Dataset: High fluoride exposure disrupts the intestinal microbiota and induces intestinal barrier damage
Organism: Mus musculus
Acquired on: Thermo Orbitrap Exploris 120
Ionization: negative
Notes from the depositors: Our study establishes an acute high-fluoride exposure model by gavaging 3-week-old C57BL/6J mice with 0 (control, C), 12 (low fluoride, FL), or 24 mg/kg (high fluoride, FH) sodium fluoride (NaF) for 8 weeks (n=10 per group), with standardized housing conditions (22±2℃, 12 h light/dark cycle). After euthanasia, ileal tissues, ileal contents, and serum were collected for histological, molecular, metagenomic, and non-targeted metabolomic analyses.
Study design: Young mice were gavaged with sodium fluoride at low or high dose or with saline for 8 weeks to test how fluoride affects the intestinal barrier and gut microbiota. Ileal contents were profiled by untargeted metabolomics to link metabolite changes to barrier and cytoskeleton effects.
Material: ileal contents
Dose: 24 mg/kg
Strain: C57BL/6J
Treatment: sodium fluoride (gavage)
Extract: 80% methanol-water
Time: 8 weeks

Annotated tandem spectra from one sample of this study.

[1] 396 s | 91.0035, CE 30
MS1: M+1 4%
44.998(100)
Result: Ion formula C2H3O4-; adduct and structure open.
Fragment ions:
  44.998 CHO2- (CH2O2 lost)

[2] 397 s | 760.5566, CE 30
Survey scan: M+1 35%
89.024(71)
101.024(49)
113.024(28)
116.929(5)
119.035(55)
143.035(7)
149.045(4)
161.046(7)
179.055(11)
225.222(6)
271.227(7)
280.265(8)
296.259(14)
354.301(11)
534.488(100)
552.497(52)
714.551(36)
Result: Ion formula C41H78NO11-; adduct and structure open.
Fragment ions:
  714.551 C40H76NO9- (CH2O2 lost)
  552.497 C34H66NO4-
  534.488 C34H64NO3-
  354.301 C21H40NO3-
  296.259 C18H34NO2-
  271.227 C16H31O3-
  225.222 C15H29O-
  179.055 C6H11O6-
  161.046 C6H9O5-
  149.045 C5H9O5-
  143.035 C6H7O4-
  119.035 C4H7O4-
  113.024 C5H5O3-
  101.024 C4H5O3-
  89.024 C3H5O3-

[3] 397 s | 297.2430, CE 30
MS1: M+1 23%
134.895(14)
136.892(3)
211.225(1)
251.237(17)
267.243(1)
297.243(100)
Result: Ion formula C18H33O3-; adduct and structure open.
Fragment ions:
  297.243 C18H33O3- (precursor)
  251.237 C17H31O- (CH2O2 lost)

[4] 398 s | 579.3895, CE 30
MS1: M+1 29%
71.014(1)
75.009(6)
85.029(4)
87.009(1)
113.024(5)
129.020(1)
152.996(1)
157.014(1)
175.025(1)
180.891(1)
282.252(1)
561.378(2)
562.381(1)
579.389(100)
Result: Likely formula C33H56O8 ([M-H]-, ion C33H55O8-).
Fragment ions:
  579.389 C33H55O8- (precursor)
  561.378 C33H53O7- (H2O lost)
  175.025 C6H7O6-
  157.014 C6H5O5-
  129.020 C5H5O4-
  113.024 C5H5O3-
  87.009 C3H3O3-
  85.029 C4H5O2-
  75.009 C2H3O3-
  71.014 C3H3O2-

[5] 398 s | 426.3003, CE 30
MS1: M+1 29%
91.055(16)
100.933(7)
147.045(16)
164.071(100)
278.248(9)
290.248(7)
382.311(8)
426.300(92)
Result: Ion formula C27H40NO3-; adduct and structure open. Class: Carboxylic acids and derivatives.
Fragment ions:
  426.300 C27H40NO3- (precursor)
  382.311 C26H40NO- (CO2 lost)
  290.248 C19H32NO- (C8H8O2 lost)
  278.248 C18H32NO- (C9H8O2 lost)
  164.071 C9H10NO2-
  147.045 C9H7O2-
  91.055 C7H7-

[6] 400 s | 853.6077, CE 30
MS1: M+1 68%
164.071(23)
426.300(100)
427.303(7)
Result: Ion formula C54H81N2O6-; adduct and structure open. Class: Carboxylic acids and derivatives.
Fragment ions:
  426.300 C27H40NO3-
  164.071 C9H10NO2-

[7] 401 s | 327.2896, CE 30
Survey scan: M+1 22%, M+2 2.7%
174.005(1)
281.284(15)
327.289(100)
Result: Ion formula C20H39O3-; adduct and structure open.
Fragment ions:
  327.289 C20H39O3- (precursor)
  281.284 C19H37O- (CH2O2 lost)

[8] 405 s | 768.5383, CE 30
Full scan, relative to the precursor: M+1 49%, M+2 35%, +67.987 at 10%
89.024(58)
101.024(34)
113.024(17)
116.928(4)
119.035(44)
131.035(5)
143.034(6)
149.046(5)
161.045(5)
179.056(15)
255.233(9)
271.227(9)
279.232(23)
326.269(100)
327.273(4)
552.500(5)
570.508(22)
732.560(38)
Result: Likely formula C40H79NO10 ([M+Cl]-, ion C40H79ClNO10-).
Fragment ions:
  732.560 C40H78NO10- (HCl lost)
  570.508 C34H68NO5- (C6H11ClO5 lost)
  552.500 C34H66NO4-
  326.269 C19H36NO3-
  279.232 C18H31O2-
  271.227 C16H31O3-
  255.233 C16H31O2-
  179.056 C6H11O6-
  161.045 C6H9O5-
  149.046 C5H9O5-
  143.034 C6H7O4-
  131.035 C5H7O4-
  119.035 C4H7O4-
  113.024 C5H5O3-
  101.024 C4H5O3-
  89.024 C3H5O3-

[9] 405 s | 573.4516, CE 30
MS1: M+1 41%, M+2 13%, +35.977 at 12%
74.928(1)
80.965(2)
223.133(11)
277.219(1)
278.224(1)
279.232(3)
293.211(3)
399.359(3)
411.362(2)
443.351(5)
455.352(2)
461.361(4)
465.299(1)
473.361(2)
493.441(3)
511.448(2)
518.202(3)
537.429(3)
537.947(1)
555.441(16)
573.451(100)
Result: Likely formula C36H62O5 ([M-H]-, ion C36H61O5-).
Fragment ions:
  573.451 C36H61O5- (precursor)
  555.441 C36H59O4- (H2O lost)
  537.429 C36H57O3- (2 H2O lost)
  493.441 C35H57O- (CH4O4 lost)
  461.361 C29H49O4- (C7H12O lost)
  455.352 C30H47O3- (C6H14O2 lost)
  443.351 C29H47O3- (C7H14O2 lost)
  411.362 C29H47O- (C7H14O4 lost)
  293.211 C18H29O3-
  279.232 C18H31O2-
  223.133 C13H19O3-

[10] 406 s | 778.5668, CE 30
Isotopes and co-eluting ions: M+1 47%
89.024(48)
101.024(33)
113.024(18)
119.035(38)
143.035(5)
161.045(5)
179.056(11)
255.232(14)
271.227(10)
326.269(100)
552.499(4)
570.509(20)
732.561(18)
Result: Ion formula C41H80NO12-; adduct and structure open.
Fragment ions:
  732.561 C40H78NO10- (CH2O2 lost)
  570.509 C34H68NO5-
  552.499 C34H66NO4-
  326.269 C19H36NO3-
  271.227 C16H31O3-
  255.232 C16H31O2-
  179.056 C6H11O6-
  161.045 C6H9O5-
  143.035 C6H7O4-
  119.035 C4H7O4-
  113.024 C5H5O3-
  101.024 C4H5O3-
  89.024 C3H5O3-

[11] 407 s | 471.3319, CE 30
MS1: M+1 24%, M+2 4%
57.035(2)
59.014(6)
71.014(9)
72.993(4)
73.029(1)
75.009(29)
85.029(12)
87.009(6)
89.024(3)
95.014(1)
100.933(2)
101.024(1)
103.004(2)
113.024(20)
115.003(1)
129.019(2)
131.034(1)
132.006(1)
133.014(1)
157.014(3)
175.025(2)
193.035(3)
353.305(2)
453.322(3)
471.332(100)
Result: Tentative composition C26H47O7-.
Fragment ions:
  471.332 C26H47O7- (precursor)
  453.322 C26H45O6- (H2O lost)
  353.305 C22H41O3- (C4H6O4 lost)
  193.035 C6H9O7-
  175.025 C6H7O6-
  157.014 C6H5O5-
  133.014 C4H5O5-
  131.034 C5H7O4-
  129.019 C5H5O4-
  115.003 C4H3O4-
  113.024 C5H5O3-
  103.004 C3H3O4-
  101.024 C4H5O3-
  95.014 C5H3O2-
  89.024 C3H5O3-
  87.009 C3H3O3-
  85.029 C4H5O2-
  75.009 C2H3O3-
  73.029 C3H5O2-
  72.993 C2HO3-
  71.014 C3H3O2-
  59.014 C2H3O2-
  57.035 C3H5O-

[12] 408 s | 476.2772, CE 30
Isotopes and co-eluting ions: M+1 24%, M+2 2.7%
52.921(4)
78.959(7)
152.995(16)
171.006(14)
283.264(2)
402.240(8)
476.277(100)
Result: Ion formula C23H43NO7P-; adduct and structure open.
Fragment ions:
  476.277 C23H43NO7P- (precursor)
  402.240 C20H37NO5P- (C3H6O2 lost)
  283.264 C18H35O2- (C5H8NO5P lost)
  171.006 C3H8O6P-
  152.995 C3H6O5P-
  78.959 O3P-

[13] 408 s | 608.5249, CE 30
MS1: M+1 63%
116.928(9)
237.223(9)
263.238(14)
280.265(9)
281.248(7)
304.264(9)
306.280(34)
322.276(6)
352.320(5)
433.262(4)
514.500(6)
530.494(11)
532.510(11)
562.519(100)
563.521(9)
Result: Ion formula C37H70NO5-; adduct and structure open. Class: Sphingolipids.
Fragment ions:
  562.519 C36H68NO3- (CH2O2 lost)
  532.510 C35H66NO2- (C2H4O3 lost)
  530.494 C35H64NO2- (C2H6O3 lost)
  306.280 C20H36NO-
  304.264 C20H34NO-
  281.248 C18H33O2-
  280.265 C18H34NO-
  263.238 C18H31O-
  237.223 C16H29O-

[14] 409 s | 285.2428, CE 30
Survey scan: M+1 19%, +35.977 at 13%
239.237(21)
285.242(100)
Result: Ion formula C17H33O3-; adduct and structure open.
Fragment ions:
  285.242 C17H33O3- (precursor)
  239.237 C16H31O- (CH2O2 lost)

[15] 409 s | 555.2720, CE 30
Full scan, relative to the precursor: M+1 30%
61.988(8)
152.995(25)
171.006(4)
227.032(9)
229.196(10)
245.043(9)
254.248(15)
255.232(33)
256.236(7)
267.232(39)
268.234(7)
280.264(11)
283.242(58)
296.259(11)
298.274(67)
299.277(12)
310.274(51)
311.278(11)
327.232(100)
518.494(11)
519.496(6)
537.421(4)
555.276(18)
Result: Lipid: LPG 22:6 (C28H45O9P, [M-H]-).
Fragment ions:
  555.276 C28H44O9P- (precursor)
  327.232 C22H31O2-
  283.242 C21H31-
  267.232 C17H31O2-
  255.232 C16H31O2-
  245.043 C6H14O8P-
  229.196 C17H25-
  227.032 C6H12O7P-
  171.006 C3H8O6P-
  152.995 C3H6O5P-

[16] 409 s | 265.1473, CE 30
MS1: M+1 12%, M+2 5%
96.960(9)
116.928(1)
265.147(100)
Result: Dodecyl sulfate, CCCCCCCCCCCCOS(=O)(=O)O or a close isomer (C12H26O4S, [M-H]-).
Fragment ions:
  265.147 C12H25O4S- (precursor)
  96.960 HO4S- (C12H24 lost)
Chance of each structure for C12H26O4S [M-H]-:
  Dodecyl sulfate, CCCCCCCCCCCCOS(=O)(=O)O 0.91
  other 0.09

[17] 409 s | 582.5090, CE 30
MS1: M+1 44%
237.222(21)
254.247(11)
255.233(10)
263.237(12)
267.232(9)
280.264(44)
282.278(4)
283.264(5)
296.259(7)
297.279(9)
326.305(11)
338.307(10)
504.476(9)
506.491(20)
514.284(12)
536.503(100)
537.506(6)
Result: Ion formula C35H68NO5-; adduct and structure open.
Fragment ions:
  536.503 C34H66NO3- (CH2O2 lost)
  326.305 C20H40NO2-
  297.279 C19H37O2-
  296.259 C18H34NO2-
  283.264 C18H35O2-
  280.264 C18H34NO-
  267.232 C17H31O2-
  263.237 C18H31O-
  255.233 C16H31O2-
  254.247 C16H32NO-
  237.222 C16H29O-

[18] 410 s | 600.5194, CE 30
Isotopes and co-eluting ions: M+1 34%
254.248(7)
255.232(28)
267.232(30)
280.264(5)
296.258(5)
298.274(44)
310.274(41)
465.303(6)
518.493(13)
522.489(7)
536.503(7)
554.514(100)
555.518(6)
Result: Ion formula C35H70NO6-; adduct and structure open.
Fragment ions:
  554.514 C34H68NO4- (CH2O2 lost)
  536.503 C34H66NO3- (CH2O2 + H2O lost)
  522.489 C33H64NO3- (C2H6O3 lost)
  518.493 C34H64NO2- (CH6O4 lost)
  310.274 C19H36NO2-
  298.274 C18H36NO2-
  296.258 C18H34NO2-
  280.264 C18H34NO-
  267.232 C17H31O2-
  255.232 C16H31O2-
  254.248 C16H32NO-

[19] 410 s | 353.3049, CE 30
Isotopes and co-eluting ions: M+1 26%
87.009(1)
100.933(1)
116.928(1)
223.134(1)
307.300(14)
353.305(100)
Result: Ion formula C22H41O3-; adduct and structure open.
Fragment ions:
  353.305 C22H41O3- (precursor)
  307.300 C21H39O- (CH2O2 lost)
  87.009 C3H3O3-

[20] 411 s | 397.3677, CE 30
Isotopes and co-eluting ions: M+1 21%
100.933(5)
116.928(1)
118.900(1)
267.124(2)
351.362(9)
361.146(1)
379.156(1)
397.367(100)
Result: Ion formula C25H49O3-; adduct and structure open.
Fragment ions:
  397.367 C25H49O3- (precursor)
  351.362 C24H47O- (CH2O2 lost)

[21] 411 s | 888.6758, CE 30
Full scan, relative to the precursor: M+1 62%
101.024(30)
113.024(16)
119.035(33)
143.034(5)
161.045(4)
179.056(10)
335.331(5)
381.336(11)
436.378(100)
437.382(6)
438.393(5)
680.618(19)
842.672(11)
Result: Ion formula C49H94NO12-; adduct and structure open.
Fragment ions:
  842.672 C48H92NO10- (CH2O2 lost)
  680.618 C42H82NO5-
  438.393 C27H52NO3-
  436.378 C27H50NO3-
  381.336 C24H45O3-
  335.331 C23H43O-
  179.056 C6H11O6-
  161.045 C6H9O5-
  143.034 C6H7O4-
  119.035 C4H7O4-
  113.024 C5H5O3-
  101.024 C4H5O3-

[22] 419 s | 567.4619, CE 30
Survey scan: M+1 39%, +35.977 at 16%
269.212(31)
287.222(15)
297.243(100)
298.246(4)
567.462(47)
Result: Ion formula C34H63O6-; adduct and structure open.
Fragment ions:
  567.462 C34H63O6- (precursor)
  297.243 C18H33O3-
  287.222 C16H31O4-
  269.212 C16H29O3-
